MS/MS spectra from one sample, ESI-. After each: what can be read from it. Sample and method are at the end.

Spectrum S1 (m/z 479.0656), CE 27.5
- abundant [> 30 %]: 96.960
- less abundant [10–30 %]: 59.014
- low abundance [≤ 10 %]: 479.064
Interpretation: Formula only (level 4): C21H20O11S, [M-H]-.
Peak assignments: 59.014: C2H3O2- | 96.960: HO4S- | 479.064: C21H19O11S- precursor

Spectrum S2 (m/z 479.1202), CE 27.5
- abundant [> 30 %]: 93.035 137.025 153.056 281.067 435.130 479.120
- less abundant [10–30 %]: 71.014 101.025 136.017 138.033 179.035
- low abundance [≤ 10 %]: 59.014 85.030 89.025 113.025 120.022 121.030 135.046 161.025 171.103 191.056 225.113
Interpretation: Ion C22H23O12-, likely [M-H]- of C22H24O12; structure open.
Peak assignments: 59.014: C2H3O2- | 71.014: C3H3O2- | 85.030: C4H5O2- | 89.025: C3H5O3- | 93.035: C6H5O- | 101.025: C4H5O3- | 113.025: C5H5O3- | 121.030: C7H5O2- | 135.046: C8H7O2- | 136.017: C7H4O3-• | 137.025: C7H5O3- | 138.033: C7H6O3-• | 153.056: C8H9O3- | 161.025: C9H5O3- | 171.103: C9H15O3- | 179.035: C9H7O4- | 191.056: C7H11O6- | 225.113: C12H17O4- | 281.067: C13H13O7- (loss of C9H10O5) | 435.130: C21H23O10- (loss of CO2) | 479.120: C22H23O12- precursor

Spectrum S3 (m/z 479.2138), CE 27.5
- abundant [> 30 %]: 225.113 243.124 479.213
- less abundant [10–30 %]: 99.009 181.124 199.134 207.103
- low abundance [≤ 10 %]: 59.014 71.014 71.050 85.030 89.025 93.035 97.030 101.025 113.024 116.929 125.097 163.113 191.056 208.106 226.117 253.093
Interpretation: Composition C21H35O12-; not identified further.
Peak assignments: 59.014: C2H3O2- | 71.014: C3H3O2- | 71.050: C4H7O- | 85.030: C4H5O2- | 89.025: C3H5O3- | 93.035: C6H5O- | 97.030: C5H5O2- | 99.009: C4H3O3- | 101.025: C4H5O3- | 113.024: C5H5O3- | 125.097: C8H13O- | 163.113: C11H15O- | 181.124: C11H17O2- | 191.056: C7H11O6- | 199.134: C11H19O3- | 207.103: C12H15O3- | 225.113: C12H17O4- | 243.124: C12H19O5- | 253.093: C9H17O8- | 479.213: C21H35O12- precursor

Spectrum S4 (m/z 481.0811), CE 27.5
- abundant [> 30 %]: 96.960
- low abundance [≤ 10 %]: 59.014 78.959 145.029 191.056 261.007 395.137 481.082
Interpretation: No confident match or formula.

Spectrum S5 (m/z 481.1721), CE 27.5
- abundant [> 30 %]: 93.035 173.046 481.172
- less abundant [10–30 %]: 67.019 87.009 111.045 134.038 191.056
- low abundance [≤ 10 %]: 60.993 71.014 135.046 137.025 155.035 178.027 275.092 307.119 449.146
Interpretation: Ion C23H29O11-, likely [M-H]- of C23H30O11; structure open. Likely class: Organooxygen compounds.
Peak assignments: 60.993: CHO3- | 67.019: C4H3O- | 71.014: C3H3O2- | 87.009: C3H3O3- | 93.035: C6H5O- | 111.045: C6H7O2- | 134.038: C8H6O2-• | 135.046: C8H7O2- | 137.025: C7H5O3- | 155.035: C7H7O4- | 173.046: C7H9O5- | 191.056: C7H11O6- | 275.092: C15H15O5- | 307.119: C16H19O6- (loss of C7H10O5) | 449.146: C22H25O10- (loss of CH4O) | 481.172: C23H29O11- precursor

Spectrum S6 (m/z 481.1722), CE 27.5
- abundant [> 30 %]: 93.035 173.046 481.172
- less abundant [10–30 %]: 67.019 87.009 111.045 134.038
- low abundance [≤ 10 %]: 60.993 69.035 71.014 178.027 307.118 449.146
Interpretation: Ion C23H29O11-, likely [M-H]- of C23H30O11; structure open.
Peak assignments: 60.993: CHO3- | 67.019: C4H3O- | 69.035: C4H5O- | 71.014: C3H3O2- | 87.009: C3H3O3- | 93.035: C6H5O- | 111.045: C6H7O2- | 134.038: C8H6O2-• | 173.046: C7H9O5- | 307.118: C16H19O6- (loss of C7H10O5) | 449.146: C22H25O10- (loss of CH4O) | 481.172: C23H29O11- precursor

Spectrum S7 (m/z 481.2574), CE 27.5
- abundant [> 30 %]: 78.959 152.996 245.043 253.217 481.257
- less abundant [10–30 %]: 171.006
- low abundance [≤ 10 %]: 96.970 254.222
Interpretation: [M-H]- of LPG 16:1, C22H43O9P (rule-based lipid annotation). Double-bond position and branching are not determined.
Peak assignments: 78.959: O3P- | 96.970: H2O4P- | 152.996: C3H6O5P- | 171.006: C3H8O6P- | 245.043: C6H14O8P- | 253.217: C16H29O2- | 481.257: C22H42O9P- precursor

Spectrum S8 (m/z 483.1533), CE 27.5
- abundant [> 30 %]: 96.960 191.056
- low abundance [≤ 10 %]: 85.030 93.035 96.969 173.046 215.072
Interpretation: No confident match or formula.

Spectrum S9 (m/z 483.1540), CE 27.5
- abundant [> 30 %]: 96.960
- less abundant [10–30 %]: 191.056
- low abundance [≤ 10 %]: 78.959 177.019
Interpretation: No confident match or formula.

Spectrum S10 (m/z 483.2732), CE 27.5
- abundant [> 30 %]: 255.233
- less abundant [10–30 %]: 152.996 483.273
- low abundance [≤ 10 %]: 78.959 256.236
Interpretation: Level 3: LPG 16:0 | C22H45O9P | [M-H]-. The spectrum gives chain length, not branching or attachment site.
Peak assignments: 78.959: O3P- | 152.996: C3H6O5P- | 255.233: C16H31O2- | 483.273: C22H44O9P- precursor

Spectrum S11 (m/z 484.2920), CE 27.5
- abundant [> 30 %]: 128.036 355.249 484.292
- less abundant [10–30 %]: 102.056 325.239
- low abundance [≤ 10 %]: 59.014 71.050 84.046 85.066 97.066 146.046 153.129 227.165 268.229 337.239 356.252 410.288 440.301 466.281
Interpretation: Composition C25H42NO8-; not identified further.
Peak assignments: 59.014: C2H3O2- | 71.050: C4H7O- | 84.046: C4H6NO- | 85.066: C5H9O- | 97.066: C6H9O- | 102.056: C4H8NO2- | 128.036: C5H6NO3- | 146.046: C5H8NO4- | 153.129: C10H17O- | 227.165: C13H23O3- | 268.229: C16H30NO2- | 325.239: C19H33O4- (loss of C6H9NO4) | 337.239: C20H33O4- (loss of C5H9NO4) | 355.249: C20H35O5- (loss of C5H7NO3) | 466.281: C25H40NO7- (loss of H2O) | 484.292: C25H42NO8- precursor

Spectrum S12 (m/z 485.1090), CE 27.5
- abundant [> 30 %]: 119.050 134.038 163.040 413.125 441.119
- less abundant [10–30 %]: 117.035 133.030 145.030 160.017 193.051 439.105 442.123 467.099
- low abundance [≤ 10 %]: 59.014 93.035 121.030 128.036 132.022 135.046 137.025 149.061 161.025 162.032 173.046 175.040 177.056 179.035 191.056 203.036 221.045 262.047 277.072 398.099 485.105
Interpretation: Composition C24H21O11-; not identified further.
Peak assignments: 59.014: C2H3O2- | 93.035: C6H5O- | 117.035: C8H5O- | 119.050: C8H7O- | 121.030: C7H5O2- | 133.030: C8H5O2- | 134.038: C8H6O2-• | 135.046: C8H7O2- | 137.025: C7H5O3- | 145.030: C9H5O2- | 149.061: C9H9O2- | 161.025: C9H5O3- | 162.032: C9H6O3-• | 163.040: C9H7O3- | 173.046: C7H9O5- | 175.040: C10H7O3- | 177.056: C10H9O3- | 179.035: C9H7O4- | 191.056: C7H11O6- | 193.051: C10H9O4- | 203.036: C11H7O4- | 221.045: C11H9O5- | 277.072: C14H13O6- | 413.125: C22H21O8- (loss of C2O3) | 439.105: C23H19O9- (loss of CH2O2) | 441.119: C23H21O9- (loss of CO2) | 467.099: C24H19O10- (loss of H2O) | 485.105: C24H21O11- precursor

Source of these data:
Species named by the depositors: Juncus setchuensis
Mass spectrometer: Q Exactive
Study: Reference metabolome of Juncus setchuensis, several tissues, redundant spectra removed
